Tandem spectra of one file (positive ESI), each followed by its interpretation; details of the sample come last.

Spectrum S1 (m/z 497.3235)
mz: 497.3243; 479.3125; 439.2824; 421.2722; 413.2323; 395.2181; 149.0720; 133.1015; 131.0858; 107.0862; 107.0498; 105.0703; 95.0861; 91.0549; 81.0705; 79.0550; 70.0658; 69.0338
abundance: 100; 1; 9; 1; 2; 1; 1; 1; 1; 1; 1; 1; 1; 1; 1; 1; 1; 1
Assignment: C29H46NaO5+; most likely C29H46O5 as [M+Na]+. No structure assigned. Class: Steroids and steroid derivatives. Estimated probability 0.99. Collision energy 27.5.
Peak assignments: 69.0338: C4H5O+ | 79.0550: C6H7+ | 81.0705: C6H9+ | 91.0549: C7H7+ | 95.0861: C7H11+ | 105.0703: C8H9+ | 107.0498: C7H7O+ | 107.0862: C8H11+ | 131.0858: C10H11+ | 133.1015: C10H13+ | 413.2323: C23H34NaO5+ (loss of C6H12) | 421.2722: C26H38NaO3+ (loss of C3H8O2) | 439.2824: C26H40NaO4+ (loss of C3H6O) | 497.3243: C29H46NaO5+ (precursor)

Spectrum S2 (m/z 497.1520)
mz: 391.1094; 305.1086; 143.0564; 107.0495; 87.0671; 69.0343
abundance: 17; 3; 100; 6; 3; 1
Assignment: Unassigned. Collision energy 27.5.

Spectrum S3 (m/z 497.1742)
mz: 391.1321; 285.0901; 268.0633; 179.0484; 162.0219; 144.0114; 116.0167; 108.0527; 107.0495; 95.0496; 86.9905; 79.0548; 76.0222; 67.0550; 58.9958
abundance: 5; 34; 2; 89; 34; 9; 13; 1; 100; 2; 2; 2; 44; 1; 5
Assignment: Not annotated. Collision energy 27.5.

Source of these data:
Source given for the study: Cucurbita moschata
MS platform: Q Exactive
Dataset: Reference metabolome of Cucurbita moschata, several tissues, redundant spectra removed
